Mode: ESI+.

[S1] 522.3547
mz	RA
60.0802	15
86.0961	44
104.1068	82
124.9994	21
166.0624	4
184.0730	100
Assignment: LPC 18:1, C26H52NO7P, [M+H]+; lysophosphatidylcholine by its class-specific fragments. It comes off at 11.0 min.
Fragment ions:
- 184.0730 = C5H15NO4P+
- 166.0624 = C5H13NO3P+
- 124.9994 = C2H6O4P+
- 104.1068 = C5H14NO+
- 86.0961 = C5H12N+
- 60.0802 = C3H10N+

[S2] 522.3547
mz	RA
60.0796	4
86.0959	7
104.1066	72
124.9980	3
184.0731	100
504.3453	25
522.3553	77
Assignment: Fragments are those of a lysophosphatidylcholine. Mass fits LPC 18:1, C26H52NO7P, as [M+H]+. It comes off at 11.0 min.
Fragment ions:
- 522.3553 = C26H53NO7P+ precursor
- 504.3453 = C26H51NO6P+ loss of H2O
- 184.0731 = C5H15NO4P+
- 104.1066 = C5H14NO+
- 86.0959 = C5H12N+

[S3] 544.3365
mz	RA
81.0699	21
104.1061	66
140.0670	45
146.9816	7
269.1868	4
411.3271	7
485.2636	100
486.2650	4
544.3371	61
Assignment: C26H52NNaO7P+; most likely C26H52NO7P as [M+Na]+. No structure assigned. Class: Glycerophospholipids. It comes off at 11.0 min.
Fragment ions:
- 544.3371 = C26H52NNaO7P+ precursor
- 485.2636 = C23H43NaO7P+ loss of C3H9N
- 146.9816 = C2H5NaO4P+
- 140.0670 = C5H11NNaO2+
- 104.1061 = C5H14NO+
- 81.0699 = C6H9+

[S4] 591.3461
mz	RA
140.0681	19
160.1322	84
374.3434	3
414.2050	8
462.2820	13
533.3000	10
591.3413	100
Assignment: Not annotated. It comes off at 11.1 min.

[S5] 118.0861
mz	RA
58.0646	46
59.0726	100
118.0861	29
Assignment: The ion is C5H12NO2+. Class: Carboxylic acids and derivatives. It comes off at 11.1 min.
Fragment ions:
- 118.0861 = C5H12NO2+ precursor
- 58.0646 = C3H8N+ loss of C2H4O2

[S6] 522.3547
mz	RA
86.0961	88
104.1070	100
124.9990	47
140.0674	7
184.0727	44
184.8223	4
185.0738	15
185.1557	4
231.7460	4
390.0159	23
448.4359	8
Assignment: Level 3: LPC 18:1 | C26H52NO7P | [M+H]+. It comes off at 11.1 min.
Fragment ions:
- 184.0727 = C5H15NO4P+
- 124.9990 = C2H6O4P+
- 104.1070 = C5H14NO+
- 86.0961 = C5H12N+

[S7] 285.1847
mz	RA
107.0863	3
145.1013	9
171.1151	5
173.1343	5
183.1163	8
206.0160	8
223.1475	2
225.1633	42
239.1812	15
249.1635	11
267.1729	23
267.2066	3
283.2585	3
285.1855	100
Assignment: The ion is C19H25O2+. It comes off at 11.2 min.
Fragment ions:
- 285.1855 = C19H25O2+ precursor
- 267.1729 = C19H23O+ loss of H2O
- 249.1635 = C19H21+ loss of 2 H2O
- 225.1633 = C17H21+ loss of C2H4O2
- 223.1475 = C17H19+ loss of C2H6O2
- 183.1163 = C14H15+ loss of C5H10O2
- 145.1013 = C11H13+ loss of C8H12O2
Possible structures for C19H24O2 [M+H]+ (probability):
- CC12CCC(O)=CC1=CCC1C2=CCC2(C)C(=O)CCC12: 0.10
- CC12CCC3C(=CC=C4CC(=O)CCC43C)C1CCC2=O: 0.06
- other: 0.84

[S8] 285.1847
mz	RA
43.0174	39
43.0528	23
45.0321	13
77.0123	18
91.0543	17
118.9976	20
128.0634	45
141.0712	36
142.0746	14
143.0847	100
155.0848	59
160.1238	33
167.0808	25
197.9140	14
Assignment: The ion is C19H25O2+. It comes off at 11.2 min.
Fragment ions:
- 160.1238 = C12H16+•
- 155.0848 = C12H11+ loss of C7H14O2
- 143.0847 = C11H11+ loss of C8H14O2
- 91.0543 = C7H7+ loss of C12H18O2
- 43.0174 = C2H3O+

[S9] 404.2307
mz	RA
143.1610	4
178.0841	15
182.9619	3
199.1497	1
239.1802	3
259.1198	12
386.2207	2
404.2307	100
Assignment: Not annotated. It comes off at 11.3 min.

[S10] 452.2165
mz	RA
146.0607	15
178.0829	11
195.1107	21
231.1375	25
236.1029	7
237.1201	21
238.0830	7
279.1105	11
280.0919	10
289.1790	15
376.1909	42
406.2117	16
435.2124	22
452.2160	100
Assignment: No annotation. It comes off at 11.3 min.

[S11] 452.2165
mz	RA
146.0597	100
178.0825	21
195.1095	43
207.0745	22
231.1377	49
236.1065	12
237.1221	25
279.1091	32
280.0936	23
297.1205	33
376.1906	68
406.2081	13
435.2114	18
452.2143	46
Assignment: Unknown. It comes off at 11.3 min.

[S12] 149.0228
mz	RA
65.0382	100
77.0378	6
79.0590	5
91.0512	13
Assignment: The ion is C8H5O3+. It comes off at 11.5 min.
Fragment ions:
- 77.0378 = C6H5+ loss of C2O3
- 65.0382 = C5H5+ loss of C3O3

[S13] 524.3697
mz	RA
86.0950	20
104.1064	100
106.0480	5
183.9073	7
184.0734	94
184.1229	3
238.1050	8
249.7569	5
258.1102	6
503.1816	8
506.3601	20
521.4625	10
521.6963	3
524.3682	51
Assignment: LPC 18:0, C26H54NO7P, [M+H]+; lysophosphatidylcholine by its class-specific fragments. It comes off at 11.6 min.
Fragment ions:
- 524.3682 = C26H55NO7P+ precursor
- 506.3601 = C26H53NO6P+ loss of H2O
- 258.1102 = C8H21NO6P+
- 184.0734 = C5H15NO4P+
- 104.1064 = C5H14NO+

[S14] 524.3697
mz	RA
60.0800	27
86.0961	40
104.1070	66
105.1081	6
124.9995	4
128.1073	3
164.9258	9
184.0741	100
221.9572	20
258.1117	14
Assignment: [M+H]+ of LPC 18:0, C26H54NO7P (rule-based lipid annotation). It comes off at 11.6 min.
Fragment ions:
- 124.9995 = C2H6O4P+
- 104.1070 = C5H14NO+
- 86.0961 = C5H12N+
- 60.0800 = C3H10N+

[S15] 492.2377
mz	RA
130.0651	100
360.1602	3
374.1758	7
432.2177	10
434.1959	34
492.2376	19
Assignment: Unassigned. It comes off at 11.7 min.

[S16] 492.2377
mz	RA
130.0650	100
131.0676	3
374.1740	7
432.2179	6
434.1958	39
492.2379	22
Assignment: No annotation. It comes off at 11.7 min.

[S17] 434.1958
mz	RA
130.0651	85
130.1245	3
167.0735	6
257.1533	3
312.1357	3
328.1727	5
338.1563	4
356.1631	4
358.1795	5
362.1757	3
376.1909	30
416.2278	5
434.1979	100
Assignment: No confident match or formula. It comes off at 11.8 min.

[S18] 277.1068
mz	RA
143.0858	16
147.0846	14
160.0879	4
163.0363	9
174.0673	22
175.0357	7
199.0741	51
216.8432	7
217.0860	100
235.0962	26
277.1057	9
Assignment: C15H17O5+; most likely C15H16O5 as [M+H]+. No structure assigned. It comes off at 11.9 min.
Fragment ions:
- 277.1057 = C15H17O5+ precursor
- 235.0962 = C13H15O4+ loss of C2H2O
- 217.0860 = C13H13O3+ loss of C2H4O2
- 199.0741 = C13H11O2+ loss of C2H6O3
- 174.0673 = C11H10O2+•
- 143.0858 = C11H11+ loss of C4H6O5

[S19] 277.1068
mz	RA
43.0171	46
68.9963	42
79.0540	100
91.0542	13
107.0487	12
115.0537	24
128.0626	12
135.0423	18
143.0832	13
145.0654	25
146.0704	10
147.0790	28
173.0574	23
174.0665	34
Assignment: The ion is C15H17O5+. It comes off at 11.9 min.
Fragment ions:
- 174.0665 = C11H10O2+•
- 128.0626 = C10H8+•
- 115.0537 = C9H7+ loss of C6H10O5
- 107.0487 = C7H7O+ loss of C8H10O4
- 91.0542 = C7H7+ loss of C8H10O5
- 79.0540 = C6H7+ loss of C9H10O5
- 68.9963 = C3HO2+
- 43.0171 = C2H3O+

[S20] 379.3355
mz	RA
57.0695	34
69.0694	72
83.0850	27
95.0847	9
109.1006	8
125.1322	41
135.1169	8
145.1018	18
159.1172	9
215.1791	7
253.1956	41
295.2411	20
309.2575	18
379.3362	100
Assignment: The ion is C28H43+. Class: Steroids and steroid derivatives. It comes off at 11.9 min.
Fragment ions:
- 379.3362 = C28H43+ precursor
- 309.2575 = C23H33+ loss of C5H10
- 295.2411 = C22H31+ loss of C6H12
- 215.1791 = C16H23+ loss of C12H20
- 159.1172 = C12H15+
- 135.1169 = C10H15+
- 125.1322 = C9H17+
- 109.1006 = C8H13+
- 95.0847 = C7H11+
- 83.0850 = C6H11+
- 69.0694 = C5H9+
- 57.0695 = C4H9+
Possible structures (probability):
- Ergosterol, CC(C)C(C)C=CC(C)C1CCC2C3=CC=C4CC(O)CCC4(C)C3CCC21C as [M+H-H2O]+: 0.26
- CC(C)C(C)C=CC(C)C1CCC2C3C(O)C=C4CC(O)CCC4(C)C3CCC12C as [M+H-2H2O]+: 0.08
- CC1=C(C=CC2=CCCC3(C)C2CCC3C(C)C=CC(C)C(C)C)CC(O)CC1 as [M+H-H2O]+: 0.04
- ergosta-7,22-diene-3beta,6beta-diol, CC(C)C(C)C=CC(C)C1CCC2C3=CC(O)C4CC(O)CCC4(C)C3CCC21C as [M+H-2H2O]+: 0.03
- other: 0.59

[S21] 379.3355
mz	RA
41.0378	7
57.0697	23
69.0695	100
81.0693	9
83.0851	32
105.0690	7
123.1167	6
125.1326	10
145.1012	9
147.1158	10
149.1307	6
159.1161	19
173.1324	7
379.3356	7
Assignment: The ion is C28H43+. Class: Steroids and steroid derivatives. It comes off at 11.9 min.
Fragment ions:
- 379.3356 = C28H43+ precursor
- 173.1324 = C13H17+
- 159.1161 = C12H15+
- 147.1158 = C11H15+
- 145.1012 = C11H13+
- 125.1326 = C9H17+
- 123.1167 = C9H15+
- 105.0690 = C8H9+
- 83.0851 = C6H11+
- 81.0693 = C6H9+
- 69.0695 = C5H9+
- 57.0697 = C4H9+
- 41.0378 = C3H5+
Possible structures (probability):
- Ergosterol, CC(C)C(C)C=CC(C)C1CCC2C3=CC=C4CC(O)CCC4(C)C3CCC21C as [M+H-H2O]+: 0.26
- CC(C)C(C)C=CC(C)C1CCC2C3C(O)C=C4CC(O)CCC4(C)C3CCC12C as [M+H-2H2O]+: 0.08
- CC1=C(C=CC2=CCCC3(C)C2CCC3C(C)C=CC(C)C(C)C)CC(O)CC1 as [M+H-H2O]+: 0.04
- ergosta-7,22-diene-3beta,6beta-diol, CC(C)C(C)C=CC(C)C1CCC2C3=CC(O)C4CC(O)CCC4(C)C3CCC21C as [M+H-2H2O]+: 0.03
- other: 0.59

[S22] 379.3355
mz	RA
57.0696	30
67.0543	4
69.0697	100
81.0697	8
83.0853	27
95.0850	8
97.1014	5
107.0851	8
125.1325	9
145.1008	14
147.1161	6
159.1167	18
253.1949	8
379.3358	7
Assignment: The ion is C28H43+. Class: Steroids and steroid derivatives. It comes off at 12.0 min.
Fragment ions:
- 379.3358 = C28H43+ precursor
- 253.1949 = C19H25+ loss of C9H18
- 159.1167 = C12H15+
- 147.1161 = C11H15+
- 145.1008 = C11H13+
- 125.1325 = C9H17+
- 107.0851 = C8H11+
- 97.1014 = C7H13+
- 95.0850 = C7H11+
- 83.0853 = C6H11+
- 81.0697 = C6H9+
- 69.0697 = C5H9+
- 67.0543 = C5H7+
- 57.0696 = C4H9+
Possible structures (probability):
- Ergosterol, CC(C)C(C)C=CC(C)C1CCC2C3=CC=C4CC(O)CCC4(C)C3CCC21C as [M+H-H2O]+: 0.26
- CC(C)C(C)C=CC(C)C1CCC2C3C(O)C=C4CC(O)CCC4(C)C3CCC12C as [M+H-2H2O]+: 0.08
- CC1=C(C=CC2=CCCC3(C)C2CCC3C(C)C=CC(C)C(C)C)CC(O)CC1 as [M+H-H2O]+: 0.04
- ergosta-7,22-diene-3beta,6beta-diol, CC(C)C(C)C=CC(C)C1CCC2C3=CC(O)C4CC(O)CCC4(C)C3CCC21C as [M+H-2H2O]+: 0.03
- other: 0.59

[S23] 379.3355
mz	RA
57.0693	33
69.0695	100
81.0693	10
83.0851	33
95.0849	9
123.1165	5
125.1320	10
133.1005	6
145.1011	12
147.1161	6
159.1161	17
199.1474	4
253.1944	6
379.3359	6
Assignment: The ion is C28H43+. Class: Steroids and steroid derivatives. It comes off at 12.0 min.
Fragment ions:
- 379.3359 = C28H43+ precursor
- 253.1944 = C19H25+ loss of C9H18
- 199.1474 = C15H19+ loss of C13H24
- 159.1161 = C12H15+
- 147.1161 = C11H15+
- 145.1011 = C11H13+
- 133.1005 = C10H13+
- 125.1320 = C9H17+
- 123.1165 = C9H15+
- 95.0849 = C7H11+
- 83.0851 = C6H11+
- 81.0693 = C6H9+
- 69.0695 = C5H9+
- 57.0693 = C4H9+
Possible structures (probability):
- Ergosterol, CC(C)C(C)C=CC(C)C1CCC2C3=CC=C4CC(O)CCC4(C)C3CCC21C as [M+H-H2O]+: 0.26
- CC(C)C(C)C=CC(C)C1CCC2C3C(O)C=C4CC(O)CCC4(C)C3CCC12C as [M+H-2H2O]+: 0.08
- CC1=C(C=CC2=CCCC3(C)C2CCC3C(C)C=CC(C)C(C)C)CC(O)CC1 as [M+H-H2O]+: 0.04
- ergosta-7,22-diene-3beta,6beta-diol, CC(C)C(C)C=CC(C)C1CCC2C3=CC(O)C4CC(O)CCC4(C)C3CCC21C as [M+H-2H2O]+: 0.03
- other: 0.59

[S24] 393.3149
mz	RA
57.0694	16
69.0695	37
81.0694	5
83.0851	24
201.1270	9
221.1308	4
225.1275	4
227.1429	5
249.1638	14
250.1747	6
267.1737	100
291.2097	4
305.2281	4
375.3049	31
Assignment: The ion is C28H41O+. It comes off at 12.0 min.
Fragment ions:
- 375.3049 = C28H39+ loss of H2O
- 267.1737 = C19H23O+ loss of C9H18
- 249.1638 = C19H21+ loss of C9H20O
- 227.1429 = C16H19O+ loss of C12H22
- 225.1275 = C16H17O+ loss of C12H24
- 201.1270 = C14H17O+ loss of C14H24
- 83.0851 = C6H11+
- 81.0694 = C6H9+
- 69.0695 = C5H9+
- 57.0694 = C4H9+

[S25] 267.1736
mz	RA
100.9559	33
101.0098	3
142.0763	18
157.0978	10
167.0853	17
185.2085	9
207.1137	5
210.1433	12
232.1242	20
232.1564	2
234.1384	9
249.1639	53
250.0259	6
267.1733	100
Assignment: Unknown. It comes off at 12.0 min.

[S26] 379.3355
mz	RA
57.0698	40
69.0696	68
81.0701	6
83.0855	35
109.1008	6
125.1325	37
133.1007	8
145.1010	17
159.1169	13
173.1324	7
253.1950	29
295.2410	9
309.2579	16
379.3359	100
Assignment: The ion is C28H43+. Class: Steroids and steroid derivatives. It comes off at 12.0 min.
Fragment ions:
- 379.3359 = C28H43+ precursor
- 309.2579 = C23H33+ loss of C5H10
- 295.2410 = C22H31+ loss of C6H12
- 253.1950 = C19H25+ loss of C9H18
- 173.1324 = C13H17+
- 159.1169 = C12H15+
- 145.1010 = C11H13+
- 133.1007 = C10H13+
- 125.1325 = C9H17+
- 109.1008 = C8H13+
- 83.0855 = C6H11+
- 81.0701 = C6H9+
- 69.0696 = C5H9+
- 57.0698 = C4H9+
Possible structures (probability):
- Ergosterol, CC(C)C(C)C=CC(C)C1CCC2C3=CC=C4CC(O)CCC4(C)C3CCC21C as [M+H-H2O]+: 0.26
- CC(C)C(C)C=CC(C)C1CCC2C3C(O)C=C4CC(O)CCC4(C)C3CCC12C as [M+H-2H2O]+: 0.08
- CC1=C(C=CC2=CCCC3(C)C2CCC3C(C)C=CC(C)C(C)C)CC(O)CC1 as [M+H-H2O]+: 0.04
- ergosta-7,22-diene-3beta,6beta-diol, CC(C)C(C)C=CC(C)C1CCC2C3=CC(O)C4CC(O)CCC4(C)C3CCC21C as [M+H-2H2O]+: 0.03
- other: 0.59

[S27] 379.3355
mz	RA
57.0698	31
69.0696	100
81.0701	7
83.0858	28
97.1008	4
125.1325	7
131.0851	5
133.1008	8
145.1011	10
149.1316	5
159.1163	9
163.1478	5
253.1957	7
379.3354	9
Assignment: The ion is C28H43+. It comes off at 12.0 min.
Fragment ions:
- 379.3354 = C28H43+ precursor
- 163.1478 = C12H19+
- 159.1163 = C12H15+
- 149.1316 = C11H17+
- 145.1011 = C11H13+
- 133.1008 = C10H13+
- 131.0851 = C10H11+
- 125.1325 = C9H17+
- 97.1008 = C7H13+
- 83.0858 = C6H11+
- 81.0701 = C6H9+
- 69.0696 = C5H9+
- 57.0698 = C4H9+
Possible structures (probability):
- Ergosterol, CC(C)C(C)C=CC(C)C1CCC2C3=CC=C4CC(O)CCC4(C)C3CCC21C as [M+H-H2O]+: 0.26
- CC(C)C(C)C=CC(C)C1CCC2C3C(O)C=C4CC(O)CCC4(C)C3CCC12C as [M+H-2H2O]+: 0.08
- CC1=C(C=CC2=CCCC3(C)C2CCC3C(C)C=CC(C)C(C)C)CC(O)CC1 as [M+H-H2O]+: 0.04
- ergosta-7,22-diene-3beta,6beta-diol, CC(C)C(C)C=CC(C)C1CCC2C3=CC(O)C4CC(O)CCC4(C)C3CCC21C as [M+H-2H2O]+: 0.03
- other: 0.59

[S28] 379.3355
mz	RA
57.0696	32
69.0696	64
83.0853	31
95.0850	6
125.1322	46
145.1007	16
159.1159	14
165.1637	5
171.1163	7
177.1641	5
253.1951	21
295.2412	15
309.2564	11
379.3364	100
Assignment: The ion is C28H43+. Class: Steroids and steroid derivatives. It comes off at 12.0 min.
Fragment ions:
- 379.3364 = C28H43+ precursor
- 309.2564 = C23H33+ loss of C5H10
- 295.2412 = C22H31+ loss of C6H12
- 253.1951 = C19H25+ loss of C9H18
- 177.1641 = C13H21+
- 171.1163 = C13H15+
- 165.1637 = C12H21+
- 159.1159 = C12H15+
- 145.1007 = C11H13+
- 125.1322 = C9H17+
- 95.0850 = C7H11+
- 83.0853 = C6H11+
- 69.0696 = C5H9+
- 57.0696 = C4H9+
Possible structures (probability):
- Ergosterol, CC(C)C(C)C=CC(C)C1CCC2C3=CC=C4CC(O)CCC4(C)C3CCC21C as [M+H-H2O]+: 0.26
- CC(C)C(C)C=CC(C)C1CCC2C3C(O)C=C4CC(O)CCC4(C)C3CCC12C as [M+H-2H2O]+: 0.08
- CC1=C(C=CC2=CCCC3(C)C2CCC3C(C)C=CC(C)C(C)C)CC(O)CC1 as [M+H-H2O]+: 0.04
- ergosta-7,22-diene-3beta,6beta-diol, CC(C)C(C)C=CC(C)C1CCC2C3=CC(O)C4CC(O)CCC4(C)C3CCC21C as [M+H-2H2O]+: 0.03
- other: 0.59

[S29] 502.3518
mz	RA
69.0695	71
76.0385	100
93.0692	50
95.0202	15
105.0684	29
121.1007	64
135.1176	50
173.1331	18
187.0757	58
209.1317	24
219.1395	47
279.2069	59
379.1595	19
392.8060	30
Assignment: The ion is C30H48NO5+. It comes off at 12.1 min.
Fragment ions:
- 209.1317 = C16H17+
- 187.0757 = C12H11O2+
- 121.1007 = C9H13+
- 93.0692 = C7H9+
- 76.0385 = C2H6NO2+
- 69.0695 = C5H9+

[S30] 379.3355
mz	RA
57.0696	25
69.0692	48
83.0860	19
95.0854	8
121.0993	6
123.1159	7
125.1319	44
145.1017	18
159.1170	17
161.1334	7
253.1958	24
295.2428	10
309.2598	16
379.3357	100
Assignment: The ion is C28H43+. It comes off at 12.1 min.
Fragment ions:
- 379.3357 = C28H43+ precursor
- 159.1170 = C12H15+
- 145.1017 = C11H13+
- 125.1319 = C9H17+
- 123.1159 = C9H15+
- 95.0854 = C7H11+
- 83.0860 = C6H11+
- 69.0692 = C5H9+
- 57.0696 = C4H9+
Possible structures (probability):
- Ergosterol, CC(C)C(C)C=CC(C)C1CCC2C3=CC=C4CC(O)CCC4(C)C3CCC21C as [M+H-H2O]+: 0.26
- CC(C)C(C)C=CC(C)C1CCC2C3C(O)C=C4CC(O)CCC4(C)C3CCC12C as [M+H-2H2O]+: 0.08
- CC1=C(C=CC2=CCCC3(C)C2CCC3C(C)C=CC(C)C(C)C)CC(O)CC1 as [M+H-H2O]+: 0.04
- ergosta-7,22-diene-3beta,6beta-diol, CC(C)C(C)C=CC(C)C1CCC2C3=CC(O)C4CC(O)CCC4(C)C3CCC21C as [M+H-2H2O]+: 0.03
- other: 0.59

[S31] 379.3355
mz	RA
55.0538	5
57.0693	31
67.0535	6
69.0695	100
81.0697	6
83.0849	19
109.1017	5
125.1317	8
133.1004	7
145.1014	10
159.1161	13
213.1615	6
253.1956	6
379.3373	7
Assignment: The ion is C28H43+. Class: Steroids and steroid derivatives. It comes off at 12.1 min.
Fragment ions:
- 379.3373 = C28H43+ precursor
- 159.1161 = C12H15+
- 145.1014 = C11H13+
- 133.1004 = C10H13+
- 125.1317 = C9H17+
- 109.1017 = C8H13+
- 83.0849 = C6H11+
- 81.0697 = C6H9+
- 69.0695 = C5H9+
- 67.0535 = C5H7+
- 57.0693 = C4H9+
- 55.0538 = C4H7+
Possible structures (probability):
- Ergosterol, CC(C)C(C)C=CC(C)C1CCC2C3=CC=C4CC(O)CCC4(C)C3CCC21C as [M+H-H2O]+: 0.26
- CC(C)C(C)C=CC(C)C1CCC2C3C(O)C=C4CC(O)CCC4(C)C3CCC12C as [M+H-2H2O]+: 0.08
- CC1=C(C=CC2=CCCC3(C)C2CCC3C(C)C=CC(C)C(C)C)CC(O)CC1 as [M+H-H2O]+: 0.04
- ergosta-7,22-diene-3beta,6beta-diol, CC(C)C(C)C=CC(C)C1CCC2C3=CC(O)C4CC(O)CCC4(C)C3CCC21C as [M+H-2H2O]+: 0.03
- other: 0.59

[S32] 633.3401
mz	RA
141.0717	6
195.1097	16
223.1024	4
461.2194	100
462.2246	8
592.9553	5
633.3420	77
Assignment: Unassigned. It comes off at 12.1 min.

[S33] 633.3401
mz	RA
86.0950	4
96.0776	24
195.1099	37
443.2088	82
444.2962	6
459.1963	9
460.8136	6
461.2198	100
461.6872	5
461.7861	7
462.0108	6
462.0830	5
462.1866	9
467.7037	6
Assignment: No annotation. It comes off at 12.1 min.

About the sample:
Source: Aspergillus section Flavi
Acquired on: Agilent Quadrupole Time-of-Flight LC/MS
Time: 7 days
Medium: Czapek yeast agar (CYA)
Material: agar culture plugs
Extract: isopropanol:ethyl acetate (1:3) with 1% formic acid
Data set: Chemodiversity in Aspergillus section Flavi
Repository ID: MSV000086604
